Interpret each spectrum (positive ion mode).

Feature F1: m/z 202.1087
68.050 (3), 79.029 (5) = C4H3N2+, 81.045 (3), 93.045 (6) = C5H5N2+, 95.060 (3), 119.061 (3), 120.056 (19) = C6H6N3+ (loss of C4H6N2), 121.064 (5), 122.072 (3), 124.087 (3), 134.071 (4) = C7H8N3+ (loss of C3H4N2), 135.067 (2), 136.087 (3), 161.082 (100) = C8H9N4+ (loss of C2H3N), 162.087 (10), 175.098 (3), 179.093 (16), 202.109 (19) = C10H12N5+ precursor
Assignment: Composition C10H12N5+; not identified further. Estimated probability 0.99. Retention time: 357 s.

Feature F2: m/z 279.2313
57.070 (10) = C4H9+, 67.055 (77) = C5H7+, 69.070 (21) = C5H9+, 79.054 (11) = C6H7+, 81.070 (97) = C6H9+, 83.086 (15) = C6H11+, 93.071 (17) = C7H9+, 95.085 (100) = C7H11+, 97.101 (14) = C7H13+, 107.086 (17) = C8H11+, 109.101 (67) = C8H13+, 121.101 (23) = C9H13+, 123.117 (36) = C9H15+, 135.117 (19) = C10H15+, 137.134 (11), 149.025 (21), 149.133 (10) = C11H17+, 279.231 (41) = C18H31O2+ precursor
Assignment: Composition C18H31O2+; not identified further. Class: Fatty Acyls. Estimated probability 1.00. Retention time: 337 s.

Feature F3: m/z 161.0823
54.034 (59) = C3H4N+, 68.050 (21) = C4H6N+ (loss of C4H3N3), 79.029 (40) = C4H3N2+ (loss of C4H6N2), 80.037 (15) = C4H4N2+•, 81.045 (55) = C4H5N2+ (loss of C4H4N2), 82.053 (54), 93.045 (31) = C5H5N2+ (loss of C3H4N2), 103.039 (17), 120.056 (95) = C6H6N3+ (loss of C2H3N), 121.064 (100) = C6H7N3+•, 122.072 (60) = C6H8N3+ (loss of C2HN), 123.079 (44), 133.064 (15) = C7H7N3+•, 134.072 (18) = C7H8N3+ (loss of HCN), 136.087 (19), 138.066 (28), 140.082 (24), 161.082 (77) = C8H9N4+ precursor
Assignment: Composition C8H9N4+; not identified further. Estimated probability 1.00. Retention time: 349 s.

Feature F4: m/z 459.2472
81.070 (2), 83.086 (5) = C6H11+, 85.077 (2), 95.086 (2), 107.086 (2), 119.086 (63) = C9H11+, 120.090 (4), 135.081 (18) = C9H11O+, 147.067 (2), 148.997 (39) = C2H7NaO4P+, 176.994 (2), 223.037 (2), 311.257 (15), 312.264 (3), 351.255 (2), 415.218 (2), 441.244 (2), 459.248 (100) = C21H41NaO7P+ precursor
Assignment: Ion C21H41NaO7P+, likely [M+Na]+ of C21H41O7P; structure open. Class: Glycerophospholipids. This ion alone may not settle the call. Estimated probability 0.92. Retention time: 356 s.

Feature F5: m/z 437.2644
55.055 (4), 57.071 (2), 69.071 (7) = C5H9+, 81.070 (9) = C6H9+, 83.086 (8) = C6H11+, 95.086 (6) = C7H11+, 97.102 (2), 98.984 (21) = H4O4P+, 107.086 (2), 121.102 (5) = C9H13+, 127.016 (16) = C2H8O4P+, 135.118 (4) = C10H15+, 155.010 (40) = C3H8O5P+, 183.042 (100) = C5H12O5P+, 184.048 (6), 201.055 (6), 311.257 (58) = C19H35O3+, 312.260 (19)
Assignment: Ion C21H42O7P+, likely [M+H]+ of C21H41O7P; structure open. Class: Glycerophospholipids. Estimated probability 0.96. Retention time: 356 s.
Ranked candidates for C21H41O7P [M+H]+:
  CCCCCCC=CCCCCCCCC(=O)OCC(O)COP(=O)(O)OCC (in silico) (0.19)
  other (0.81)

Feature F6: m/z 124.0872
54.034 (4), 56.050 (6) = C3H6N+ (loss of C3H4N2), 68.050 (3), 80.050 (2), 81.045 (26) = C4H5N2+ (loss of C2H5N), 82.053 (100), 83.056 (11), 83.060 (37) = C4H7N2+ (loss of C2H3N), 85.076 (2), 95.060 (3), 96.068 (5), 97.076 (6) = C5H9N2+ (loss of HCN), 107.060 (8) = C6H7N2+ (loss of NH3), 124.087 (99) = C6H10N3+ precursor
Assignment: Composition C6H10N3+; not identified further. Estimated probability 1.00. Retention time: 377 s.

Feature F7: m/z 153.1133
68.050 (6) = C4H6N+ (loss of C3H7N3), 70.065 (18) = C4H8N+ (loss of C3H5N3), 71.061 (11) = C3H7N2+ (loss of C4H6N2), 83.049 (5), 83.060 (9) = C4H7N2+ (loss of C3H6N2), 85.076 (13) = C4H9N2+ (loss of C3H4N2), 89.002 (6), 95.060 (19) = C5H7N2+ (loss of C2H6N2), 97.076 (8) = C5H9N2+ (loss of C2H4N2), 109.076 (10) = C6H9N2+ (loss of CH4N2), 110.071 (43) = C5H8N3+ (loss of C2H5N), 111.079 (82), 111.091 (34) = C6H11N2+ (loss of CH2N2), 112.087 (100) = C5H10N3+ (loss of C2H3N), 113.090 (5), 124.087 (7) = C6H10N3+ (loss of CH3N), 136.087 (28) = C7H10N3+ (loss of NH3), 153.113 (37) = C7H13N4+ precursor
Assignment: Composition C7H13N4+; not identified further. Estimated probability 0.98. Retention time: 373 s.

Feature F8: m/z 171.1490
59.061 (17) = C2H7N2+, 72.045 (52) = C3H6NO+ (loss of C6H13N), 83.085 (11) = C6H11+ (loss of C3H8N2O), 89.071 (82) = C3H9N2O+ (loss of C6H10), 91.029 (31), 98.072 (8), 100.112 (31) = C6H14N+ (loss of C3H5NO), 105.046 (7), 111.092 (10) = C6H11N2+ (loss of C3H8O), 113.109 (8), 124.087 (10), 126.103 (17), 128.144 (13) = C8H18N+ (loss of HNCO), 132.056 (32), 146.073 (9), 150.068 (8), 154.136 (6), 171.149 (100) = C9H19N2O+ precursor
Assignment: Ion C9H19N2O+, likely [M+H]+ of C9H18N2O; structure open. Estimated probability 0.97. Retention time: 382 s.
Ranked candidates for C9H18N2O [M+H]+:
  3-Cyclohexyl-1,1-dimethylurea, CN(C)C(=O)NC1CCCCC1 (0.14)
  other (0.86)

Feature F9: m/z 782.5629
57.070 (6) = C4H9+, 69.071 (4), 71.086 (5) = C5H11+, 81.070 (7) = C6H9+, 83.086 (4), 86.096 (42) = C5H12N+, 95.086 (7) = C7H11+, 97.102 (3), 125.001 (5), 146.982 (89) = C2H5NaO4P+, 184.073 (100), 185.080 (5), 577.529 (5), 599.496 (14), 600.502 (7), 723.490 (11) = C39H73NaO8P+ (loss of C3H9N), 724.508 (6), 782.566 (7) = C42H82NNaO8P+ precursor
Assignment: Composition C42H82NNaO8P+; not identified further. Estimated probability 0.95. Retention time: 363 s.

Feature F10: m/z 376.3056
55.055 (5) = C4H7+, 57.070 (21) = C4H9+, 69.070 (10) = C5H9+, 71.086 (47) = C5H11+, 83.049 (6) = C5H7O+, 85.101 (31) = C6H13+, 101.060 (55) = C5H9O2+, 111.044 (56) = C6H7O2+, 129.055 (88) = C6H9O3+, 130.058 (7), 147.065 (100) = C6H11O4+, 148.069 (8), 215.128 (31), 216.131 (5), 255.195 (20), 273.205 (7) = C15H29O4+, 341.268 (51) = C20H37O4+ (loss of H2O + NH3), 342.272 (14)
Assignment: Ion C20H42NO5+, likely [M+NH4]+ of C20H38O5; structure open. Class: Fatty Acyls. Estimated probability 0.99. Retention time: 333 s.

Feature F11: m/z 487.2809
67.055 (33) = C5H7+, 81.070 (37) = C6H9+, 91.054 (29) = C7H7+, 93.070 (32) = C7H9+, 95.085 (42) = C7H11+, 98.984 (100) = H4O4P+, 105.070 (27) = C8H9+, 119.086 (41) = C9H11+, 121.101 (31) = C9H13+, 127.016 (95) = C2H8O4P+, 133.101 (36) = C10H13+, 155.010 (96) = C3H8O5P+, 171.119 (27), 183.042 (93) = C5H12O5P+, 203.179 (38) = C15H23+, 269.226 (45) = C20H29+, 287.236 (52) = C20H31O+, 361.273 (47) = C23H37O3+
Assignment: Ion C25H44O7P+, likely [M+H]+ of C25H43O7P; structure open. Class: Glycerophospholipids. Estimated probability 0.99. Retention time: 360 s.
Ranked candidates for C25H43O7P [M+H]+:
  CCCCCC=CCC=CCC=CCC=CCCCC(=O)OCC(O)COP(=O)(O)OCC (in silico) (0.17)
  CCCCCC=CCC=CCC=CCC=CCCCC(=O)OC(CO)COP(=O)(O)OCC (in silico) (0.04)
  other (0.79)

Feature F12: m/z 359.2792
55.055 (8) = C4H7+, 57.070 (29) = C4H9+, 69.070 (14) = C5H9+, 71.086 (66) = C5H11+, 72.089 (4), 83.049 (10) = C5H7O+, 85.101 (41) = C6H13+, 101.060 (77) = C5H9O2+, 111.044 (60) = C6H7O2+, 112.047 (4), 129.055 (93) = C6H9O3+, 130.058 (8), 147.065 (100) = C6H11O4+, 148.069 (9), 215.128 (28) = C11H19O4+, 255.195 (6) = C15H27O3+, 341.269 (26) = C20H37O4+ (loss of H2O), 342.273 (7)
Assignment: Ion C20H39O5+, likely [M+H]+ of C20H38O5; structure open. Class: Fatty Acyls. Estimated probability 1.00. Retention time: 332 s.

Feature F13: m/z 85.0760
56.050 (11) = C3H6N+ (loss of CH3N), 57.045 (2) = C2H5N2+ (loss of C2H4), 57.053 (7), 58.066 (20) = C3H8N+ (loss of HCN), 68.050 (17) = C4H6N+ (loss of NH3), 69.058 (1), 70.066 (1), 85.076 (100) = C4H9N2+ precursor
Assignment: Composition C4H9N2+; not identified further. Estimated probability 0.92. Retention time: 360 s.

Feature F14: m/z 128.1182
58.066 (3), 59.061 (24) = C2H7N2+ (loss of C4H7N), 60.045 (15), 70.065 (37) = C4H8N+ (loss of C2H6N2), 83.060 (9) = C4H7N2+ (loss of C2H7N), 84.081 (3), 85.040 (4), 85.076 (19) = C4H9N2+ (loss of C2H5N), 86.060 (3), 111.092 (100) = C6H11N2+ (loss of NH3), 112.095 (8), 128.118 (11) = C6H14N3+ precursor
Assignment: Composition C6H14N3+; not identified further. Estimated probability 1.00. Retention time: 377 s.
Ranked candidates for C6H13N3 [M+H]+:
  2-(2-methyl-4,5-dihydroimidazol-1-yl)ethanamine, CC1=NCCN1CCN (0.10)
  other (0.90)

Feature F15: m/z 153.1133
70.065 (24) = C4H8N+ (loss of C3H5N3), 71.061 (9) = C3H7N2+ (loss of C4H6N2), 72.081 (12) = C4H10N+ (loss of C3H3N3), 83.060 (8) = C4H7N2+ (loss of C3H6N2), 85.076 (15) = C4H9N2+ (loss of C3H4N2), 89.002 (10), 95.060 (21) = C5H7N2+ (loss of C2H6N2), 97.076 (7) = C5H9N2+ (loss of C2H4N2), 98.007 (9), 109.076 (10) = C6H9N2+ (loss of CH4N2), 110.071 (37) = C5H8N3+ (loss of C2H5N), 111.079 (69), 111.091 (39) = C6H11N2+ (loss of CH2N2), 112.087 (100) = C5H10N3+ (loss of C2H3N), 113.964 (9), 114.103 (10) = C5H12N3+ (loss of C2HN), 136.087 (25) = C7H10N3+ (loss of NH3), 153.113 (60) = C7H13N4+ precursor
Assignment: Composition C7H13N4+; not identified further. Estimated probability 1.00. Retention time: 341 s.

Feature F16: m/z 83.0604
56.050 (100) = C3H6N+ (loss of HCN), 57.053 (4), 83.060 (37) = C4H7N2+ precursor
Assignment: Ion C4H7N2+, likely [M+H]+ of C4H6N2; structure open. Estimated probability 0.95. Retention time: 340 s.
Ranked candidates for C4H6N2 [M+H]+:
  Fomepizole, Cc1cn[nH]c1 (0.39)
  4-methylimidazole, Cc1cnc[nH]1 (0.09)
  other (0.52)

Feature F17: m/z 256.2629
55.055 (2) = C4H7+, 57.070 (7) = C4H9+, 69.070 (4) = C5H9+, 71.086 (4) = C5H11+, 74.060 (2) = C3H8NO+, 81.070 (3) = C6H9+, 83.086 (3) = C6H11+, 85.101 (2) = C6H13+, 88.076 (12) = C4H10NO+, 95.085 (2) = C7H11+, 97.101 (2) = C7H13+, 102.091 (6) = C5H12NO+, 107.086 (2) = C8H11+, 116.107 (2) = C6H14NO+, 157.101 (2), 185.135 (2), 186.140 (2), 256.263 (100) = C16H34NO+ precursor
Assignment: Level 3: C16H33NO | [M+H]+ | Palmitamide or isomer | CCCCCCCCCCCCCCCC(N)=O In shorthand, FA 16:0 amide. Chain, branch and double-bond positions are not determined. Compound class: Lipids and lipid-like molecules > Fatty Acyls. Retention time: 343 s.

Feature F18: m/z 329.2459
67.055 (14) = C5H7+, 81.070 (20) = C6H9+, 93.070 (18) = C7H9+, 95.085 (19) = C7H11+, 105.070 (12) = C8H9+, 107.085 (14) = C8H11+, 109.101 (18) = C8H13+, 119.086 (14) = C9H11+, 121.101 (20) = C9H13+, 131.086 (15) = C10H11+, 133.101 (18) = C10H13+, 135.117 (14) = C10H15+, 145.101 (13) = C11H13+, 147.117 (14) = C11H15+, 161.132 (16) = C12H17+, 175.148 (16) = C13H19+, 311.235 (12) = C22H31O+ (loss of H2O), 329.247 (100) = C22H33O2+ precursor
Assignment: Composition C22H33O2+; not identified further. Class: Fatty Acyls. Estimated probability 1.00. Retention time: 339 s.

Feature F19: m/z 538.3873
60.081 (4) = C3H10N+, 86.096 (17) = C5H12N+, 104.107 (83) = C5H14NO+, 105.110 (5), 125.000 (6) = C2H6O4P+, 184.073 (100) = C5H15NO4P+, 185.077 (6), 520.377 (4) = C27H55NO6P+ (loss of H2O), 538.387 (15) = C27H57NO7P+ precursor
Assignment: Lipid: LPC 19:0 (C27H56NO7P, [M+H]+). Retention time: 334 s.

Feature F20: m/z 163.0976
54.034 (71) = C3H4N+, 81.045 (57) = C4H5N2+ (loss of C4H6N2), 82.053 (61), 83.061 (17) = C4H7N2+ (loss of C4H4N2), 95.060 (12) = C5H7N2+ (loss of C3H4N2), 97.076 (11) = C5H9N2+ (loss of C3H2N2), 98.071 (9) = C4H8N3+ (loss of C4H3N), 113.964 (10), 121.064 (13) = C6H7N3+•, 121.076 (8) = C7H9N2+ (loss of CH2N2), 122.071 (100) = C6H8N3+ (loss of C2H3N), 123.067 (9) = C5H7N4+ (loss of C3H4), 123.079 (53) = C6H9N3+•, 124.088 (10) = C6H10N3+ (loss of C2HN), 131.974 (9), 136.087 (25) = C7H10N3+ (loss of HCN), 140.082 (24), 163.098 (76) = C8H11N4+ precursor
Assignment: Composition C8H11N4+; not identified further. Estimated probability 1.00. Retention time: 345 s.

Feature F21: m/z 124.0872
54.034 (3) = C3H4N+ (loss of C3H6N2), 56.050 (10) = C3H6N+ (loss of C3H4N2), 59.061 (3) = C2H7N2+ (loss of C4H3N), 68.050 (4) = C4H6N+ (loss of C2H4N2), 70.065 (4) = C4H8N+ (loss of C2H2N2), 80.050 (6) = C5H6N+ (loss of CH4N2), 81.045 (15) = C4H5N2+ (loss of C2H5N), 82.053 (46), 83.056 (5), 83.060 (35) = C4H7N2+ (loss of C2H3N), 84.044 (2), 85.076 (2) = C4H9N2+ (loss of C2HN), 95.060 (3) = C5H7N2+ (loss of CH3N), 96.068 (5), 97.076 (7) = C5H9N2+ (loss of HCN), 107.060 (13) = C6H7N2+ (loss of NH3), 109.076 (3), 124.087 (100) = C6H10N3+ precursor
Assignment: Composition C6H10N3+; not identified further. Estimated probability 1.00. Retention time: 337 s.

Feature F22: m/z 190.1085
67.029 (21) = C3H3N2+, 80.050 (16) = C5H6N+, 107.060 (13) = C6H7N2+ (loss of C3H5N3), 108.056 (13) = C5H6N3+ (loss of C4H6N2), 108.904 (5), 109.076 (8) = C6H9N2+ (loss of C3H3N3), 110.071 (11) = C5H8N3+ (loss of C4H4N2), 111.079 (5), 122.071 (9) = C6H8N3+ (loss of C3H4N2), 124.087 (14) = C6H10N3+ (loss of C3H2N2), 148.089 (18), 149.082 (100) = C7H9N4+ (loss of C2H3N), 150.091 (9), 150.104 (6), 151.098 (6) = C7H11N4+ (loss of C2HN), 163.100 (7), 173.082 (8) = C9H9N4+ (loss of NH3), 190.112 (20)
Assignment: Composition C9H12N5+; not identified further. Estimated probability 0.99. Retention time: 362 s.

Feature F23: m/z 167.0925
59.061 (2), 83.061 (4), 85.076 (2), 98.071 (2), 107.060 (2), 109.076 (4) = C6H9N2+ (loss of CH2N2O), 111.092 (2), 122.071 (2), 124.087 (23) = C6H10N3+ (loss of HNCO), 125.082 (100) = C5H9N4+ (loss of C2H2O), 126.086 (7), 150.103 (4), 167.092 (10) = C7H11N4O+ precursor
Assignment: Ion C7H11N4O+, likely [M+H]+ of C7H10N4O; structure open. Class: Organonitrogen compounds. Estimated probability 0.95. Retention time: 357 s.
Ranked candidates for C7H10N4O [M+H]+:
  CC(=O)Nc1nc(C)nc(C)n1 (in silico) (0.06)
  CC(=O)Nc1nnc(C)c(C)n1 (in silico) (0.05)
  N-[6-(methylamino)pyrimidin-4-yl]acetamide, CNc1cc(NC(C)=O)ncn1 (0.04)
  other (0.85)

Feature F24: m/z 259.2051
69.070 (24) = C5H9+, 71.049 (26) = C4H7O+, 85.065 (23) = C5H9O+, 95.085 (15) = C7H11+, 107.086 (14) = C8H11+, 111.080 (17) = C7H11O+, 119.086 (44) = C9H11+, 123.117 (25) = C9H15+, 133.101 (25) = C10H13+, 135.081 (23) = C9H11O+, 145.101 (22) = C11H13+, 159.117 (24) = C12H15+, 161.132 (26) = C12H17+ (loss of C6H10O), 171.117 (16) = C13H15+ (loss of C5H12O), 175.148 (100) = C13H19+ (loss of C5H8O), 176.152 (19), 201.164 (25) = C15H21+ (loss of C3H6O), 259.205 (56) = C18H27O+ precursor
Assignment: Composition C18H27O+; not identified further. Class: Prenol lipids. Estimated probability 1.00. Retention time: 340 s.

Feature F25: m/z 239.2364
55.055 (14) = C4H7+, 57.070 (100) = C4H9+, 60.045 (5), 67.055 (23) = C5H7+, 69.070 (20) = C5H9+, 71.086 (71) = C5H11+, 72.090 (4), 81.070 (33) = C6H9+, 83.086 (28) = C6H11+, 85.101 (36) = C6H13+, 95.085 (54) = C7H11+, 96.090 (4), 97.101 (13) = C7H13+, 109.101 (21) = C8H13+, 111.118 (6), 123.118 (6), 198.225 (6), 200.095 (6)
Assignment: Composition C16H31O+; not identified further. Estimated probability 1.00. Retention time: 351 s.

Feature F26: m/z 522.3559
60.081 (4), 86.096 (16) = C5H12N+, 104.107 (74) = C5H14NO+, 105.110 (3), 125.000 (6) = C2H6O4P+, 184.073 (100) = C5H15NO4P+, 185.077 (4), 339.289 (2), 504.345 (3), 506.361 (2), 522.356 (9) = C26H53NO7P+ precursor
Assignment: Lipid: LPC 18:1 (C26H52NO7P, [M+H]+). The chain is known only by its carbons and double bonds. Retention time: 336 s.

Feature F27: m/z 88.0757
58.066 (4), 59.061 (7), 60.045 (3), 70.065 (100) = C4H8N+ (loss of H2O), 71.069 (8), 72.081 (5), 72.937 (5), 88.076 (22) = C4H10NO+ precursor
Assignment: Ion C4H10NO+, likely [M+H]+ of C4H9NO; structure open. Estimated probability 0.99. Retention time: 353 s.
Ranked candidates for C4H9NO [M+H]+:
  4-Aminobutanal, NCCCC=O (0.13)
  other (0.87)

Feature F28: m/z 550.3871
60.081 (5) = C3H10N+, 86.096 (18) = C5H12N+, 104.107 (86) = C5H14NO+, 105.110 (4), 125.000 (7) = C2H6O4P+, 184.073 (100) = C5H15NO4P+, 185.077 (5), 532.377 (4), 550.387 (13) = C28H57NO7P+ precursor
Assignment: LPC 20:1, C28H56NO7P, [M+H]+; lysophosphatidylcholine by its class-specific fragments. Retention time: 332 s.

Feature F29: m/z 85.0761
56.050 (8) = C3H6N+ (loss of CH3N), 57.045 (1) = C2H5N2+ (loss of C2H4), 57.053 (5), 58.029 (1), 58.066 (18) = C3H8N+ (loss of HCN), 68.025 (1), 68.050 (14) = C4H6N+ (loss of NH3), 69.058 (2), 70.066 (2), 71.061 (1) = C3H7N2+ (loss of CH2), 74.097 (1), 85.076 (100) = C4H9N2+ precursor
Assignment: Composition C4H9N2+; not identified further. Estimated probability 0.92. Retention time: 335 s.

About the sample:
Organism: Mus musculus
Instrument: Q-Exactive
Study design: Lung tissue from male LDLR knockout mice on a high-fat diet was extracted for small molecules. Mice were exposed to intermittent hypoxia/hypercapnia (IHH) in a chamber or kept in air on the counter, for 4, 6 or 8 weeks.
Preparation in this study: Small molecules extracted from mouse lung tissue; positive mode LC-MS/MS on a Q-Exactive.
Run details: setting: On counter; medium: high-fat diet; latitude and longitude as deposited: 32.84 N, 117.26 W; treatment: air control; method: positive mode LC-MS/MS, Q-Exactive; genotype: LDLR knockout; time: 4 weeks; material: lung tissue
Title: Mouse Lung Tissue Extract
Keywords: Mouse, Lung
MassIVE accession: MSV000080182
